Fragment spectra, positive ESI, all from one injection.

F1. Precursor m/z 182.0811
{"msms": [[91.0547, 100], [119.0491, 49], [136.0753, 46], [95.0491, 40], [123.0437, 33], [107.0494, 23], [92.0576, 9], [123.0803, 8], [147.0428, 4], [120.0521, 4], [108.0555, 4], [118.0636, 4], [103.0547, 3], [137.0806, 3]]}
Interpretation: C9H11NO3, seen as [M+H]+. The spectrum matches Tyrosine, NC(Cc1ccc(O)cc1)C(=O)O (MSI level 2). Compound class: Carboxylic acids and derivatives. Retention 21 s.
Annotated peaks: 91.0547 C7H7+ benzyl/tropylium; 95.0491 C6H7O+ (piece *c1ccc(O)cc1); 107.0494 C7H7O+ hydroxybenzyl; 119.0491 C8H7O+; 136.0753 C8H10NO+ tyrosine immonium

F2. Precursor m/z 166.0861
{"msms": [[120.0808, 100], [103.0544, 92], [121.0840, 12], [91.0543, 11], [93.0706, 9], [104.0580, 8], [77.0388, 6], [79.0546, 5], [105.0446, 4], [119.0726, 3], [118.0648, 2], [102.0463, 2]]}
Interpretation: [M+H]+ of Phenylalanine (C9H11NO2); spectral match. NC(Cc1ccccc1)C(=O)O. (Carboxylic acids and derivatives). Retention 29 s.
Annotated peaks: 79.0546 C6H7+ (piece *c1ccccc1); 91.0543 C7H7+ benzyl/tropylium; 93.0706 C7H9+ (piece *Cc1ccccc1); 103.0544 C8H7+; 120.0808 C8H10N+ phenylalanine immonium

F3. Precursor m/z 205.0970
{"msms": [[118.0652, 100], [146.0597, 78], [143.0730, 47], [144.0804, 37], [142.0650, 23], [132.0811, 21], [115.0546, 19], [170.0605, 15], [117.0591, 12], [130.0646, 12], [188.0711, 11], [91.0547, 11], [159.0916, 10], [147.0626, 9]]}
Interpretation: Tryptophan, C11H12N2O2, [M+H]+, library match (level 2). SMILES NC(Cc1c[nH]c2ccccc12)C(=O)O. Belongs to Organoheterocyclic compounds / Indoles and derivatives. Retention 57 s.
Annotated peaks: 91.0547 C7H7+; 115.0546 C9H7+; 118.0652 C8H8N+ (piece *c1c[nH]c2ccccc12); 130.0646 C9H8N+ indolylmethyl (quinolinium); 132.0811 C9H10N+ (piece *Cc1c[nH]c2ccccc12); 142.0650 C10H8N+; 143.0730 C10H9N+•; 144.0804 C10H10N+; 146.0597 C9H8NO+; 159.0916 C10H11N2+ tryptophan immonium; 170.0605 C11H8NO+; 188.0711 C11H10NO2+

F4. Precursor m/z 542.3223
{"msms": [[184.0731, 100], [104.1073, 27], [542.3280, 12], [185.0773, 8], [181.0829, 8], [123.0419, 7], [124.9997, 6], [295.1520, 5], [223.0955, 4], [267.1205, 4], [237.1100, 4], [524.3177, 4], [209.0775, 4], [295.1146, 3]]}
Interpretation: Lipid: LPC 20:5 (C28H48NO7P, [M+H]+). Retention 391 s.
Annotated peaks: 104.1073 C5H14NO+; 124.9997 C2H6O4P+; 184.0731 C5H15NO4P+; 542.3280 C28H49NO7P+ (precursor)

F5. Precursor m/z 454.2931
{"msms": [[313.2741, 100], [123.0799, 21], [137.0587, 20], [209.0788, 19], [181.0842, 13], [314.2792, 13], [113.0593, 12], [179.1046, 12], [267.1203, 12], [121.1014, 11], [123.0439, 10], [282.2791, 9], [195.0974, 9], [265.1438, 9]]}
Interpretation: LPE 16:0, C21H44NO7P, [M+H]+; lysophosphatidylethanolamine by its class-specific fragments. Retention 417 s.
Annotated peaks: 113.0593 C6H9O2+; 121.1014 C9H13+; 282.2791 C18H36NO+; 313.2741 C19H37O3+

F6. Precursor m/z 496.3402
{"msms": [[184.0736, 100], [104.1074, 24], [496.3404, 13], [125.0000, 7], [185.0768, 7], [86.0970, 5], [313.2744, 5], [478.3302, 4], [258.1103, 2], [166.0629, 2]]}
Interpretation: Fragments are those of a lysophosphatidylcholine. Mass fits LPC 16:0, C24H50NO7P, as [M+H]+. Retention 420 s.
Annotated peaks: 86.0970 C5H12N+; 104.1074 C5H14NO+; 125.0000 C2H6O4P+; 184.0736 C5H15NO4P+; 313.2744 C19H37O3+; 478.3302 C24H49NO6P+; 496.3404 C24H51NO7P+ (precursor)

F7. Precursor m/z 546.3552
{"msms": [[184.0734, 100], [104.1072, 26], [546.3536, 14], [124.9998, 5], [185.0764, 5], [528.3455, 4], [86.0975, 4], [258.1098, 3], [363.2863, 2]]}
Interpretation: [M+H]+ of LPC 20:3, C28H52NO7P (rule-based lipid annotation). Retention 423 s.
Annotated peaks: 86.0975 C5H12N+; 104.1072 C5H14NO+; 124.9998 C2H6O4P+; 184.0734 C5H15NO4P+; 528.3455 C28H51NO6P+; 546.3536 C28H53NO7P+ (precursor)

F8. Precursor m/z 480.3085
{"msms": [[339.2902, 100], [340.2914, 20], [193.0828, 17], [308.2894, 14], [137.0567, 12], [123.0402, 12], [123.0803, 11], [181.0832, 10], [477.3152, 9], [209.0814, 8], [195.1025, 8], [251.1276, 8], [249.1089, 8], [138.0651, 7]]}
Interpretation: Level 3: LPE 18:1 | C23H46NO7P | [M+H]+. Retention 426 s.
Annotated peaks: 251.1276 C14H19O4+; 339.2902 C21H39O3+

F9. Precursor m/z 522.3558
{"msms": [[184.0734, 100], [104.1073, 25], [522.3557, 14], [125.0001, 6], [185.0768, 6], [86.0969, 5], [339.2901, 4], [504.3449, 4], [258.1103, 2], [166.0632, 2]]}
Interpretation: [M+H]+ of LPC 18:1, C26H52NO7P (rule-based lipid annotation). Retention 431 s.
Annotated peaks: 86.0969 C5H12N+; 104.1073 C5H14NO+; 125.0001 C2H6O4P+; 184.0734 C5H15NO4P+; 522.3557 C26H53NO7P+ (precursor)

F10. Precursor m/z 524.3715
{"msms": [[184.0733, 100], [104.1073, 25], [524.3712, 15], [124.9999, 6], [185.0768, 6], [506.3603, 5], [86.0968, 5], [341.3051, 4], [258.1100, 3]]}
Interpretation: Level 3: LPC 18:0 | C26H54NO7P | [M+H]+. Retention 460 s.
Annotated peaks: 86.0968 C5H12N+; 104.1073 C5H14NO+; 124.9999 C2H6O4P+; 184.0733 C5H15NO4P+; 341.3051 C21H41O3+; 506.3603 C26H53NO6P+; 524.3712 C26H55NO7P+ (precursor)

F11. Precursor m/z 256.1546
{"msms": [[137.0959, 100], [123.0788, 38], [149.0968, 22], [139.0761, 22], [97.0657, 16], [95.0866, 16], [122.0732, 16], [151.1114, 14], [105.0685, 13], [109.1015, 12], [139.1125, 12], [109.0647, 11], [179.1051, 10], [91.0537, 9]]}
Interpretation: Ion formula C13H22NO4+; adduct and structure open. Confidence 0.90. Retention 563 s.
Annotated peaks: 91.0537 C7H7+; 95.0866 C7H11+; 97.0657 C6H9O+; 109.0647 C7H9O+; 109.1015 C8H13+; 122.0732 C8H10O+•; 137.0959 C9H13O+; 139.0761 C8H11O2+; 139.1125 C9H15O+; 149.0968 C10H13O+; 151.1114 C10H15O+

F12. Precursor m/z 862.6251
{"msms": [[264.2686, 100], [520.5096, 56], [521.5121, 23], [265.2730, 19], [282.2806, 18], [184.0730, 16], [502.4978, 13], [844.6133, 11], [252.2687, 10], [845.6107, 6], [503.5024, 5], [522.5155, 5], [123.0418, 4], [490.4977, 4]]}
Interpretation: [M+H]+ of C46H87NO13. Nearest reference: Hex2Cer 18:1;O2/16:0; the fit is partial. Belongs to dihexosylceramide. Retention 600 s.
Annotated peaks: 252.2687 C17H34N+; 264.2686 C18H34N+; 282.2806 C18H36NO+; 490.4977 C33H64NO+; 502.4978 C34H64NO+; 520.5096 C34H66NO2+; 844.6133 C46H86NO12+

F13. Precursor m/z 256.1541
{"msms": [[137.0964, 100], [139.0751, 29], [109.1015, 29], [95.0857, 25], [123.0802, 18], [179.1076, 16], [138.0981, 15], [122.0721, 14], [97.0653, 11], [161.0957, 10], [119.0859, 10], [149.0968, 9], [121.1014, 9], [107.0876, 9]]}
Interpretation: Ion formula C13H22NO4+; adduct and structure open. Confidence 0.97. Retention 621 s.
Annotated peaks: 95.0857 C7H11+; 97.0653 C6H9O+; 109.1015 C8H13+; 119.0859 C9H11+; 121.1014 C9H13+; 122.0721 C8H10O+•; 137.0964 C9H13O+; 139.0751 C8H11O2+; 149.0968 C10H13O+; 161.0957 C11H13O+; 179.1076 C11H15O2+

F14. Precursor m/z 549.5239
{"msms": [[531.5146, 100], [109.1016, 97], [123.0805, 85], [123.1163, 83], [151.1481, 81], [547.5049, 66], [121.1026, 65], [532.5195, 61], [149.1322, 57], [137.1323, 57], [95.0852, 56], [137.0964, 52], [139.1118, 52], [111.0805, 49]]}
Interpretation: The ion is best explained as C36H69O3+. Retention 654 s.
Annotated peaks: 95.0852 C7H11+; 109.1016 C8H13+; 111.0805 C7H11O+; 123.1163 C9H15+; 137.0964 C9H13O+; 137.1323 C10H17+; 139.1118 C9H15O+; 149.1322 C11H17+; 151.1481 C11H19+; 531.5146 C36H67O2+

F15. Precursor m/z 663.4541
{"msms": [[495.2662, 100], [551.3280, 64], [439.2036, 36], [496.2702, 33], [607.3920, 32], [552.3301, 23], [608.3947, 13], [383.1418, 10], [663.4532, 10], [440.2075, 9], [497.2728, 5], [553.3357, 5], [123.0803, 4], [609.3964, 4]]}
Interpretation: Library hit: Tris(2,4-di-tert-butylphenyl)phosphate; C42H63O4P; [M+H]+; c1(C(C)(C)C)ccc(OP(=O)(Oc2ccc(C(C)(C)C)cc2C(C)(C)C)Oc2ccc(C(C)(C)C)cc2C(C)(C)C)c(C(C)(C)C)c1. Class: Organic acids and derivatives / Organic phosphoric acids and derivatives. Retention 691 s.
Annotated peaks: 383.1418 C22H24O4P+; 439.2036 C26H32O4P+; 495.2662 C30H40O4P+; 551.3280 C34H48O4P+; 607.3920 C38H56O4P+; 663.4532 C42H64O4P+ (precursor)

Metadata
Source given for the study: Homo sapiens
Acquired on: maXis
Sample: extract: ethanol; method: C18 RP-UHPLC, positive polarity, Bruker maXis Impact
Project: CIAO C18-LC-MS/MS Positive Polarity
Accession: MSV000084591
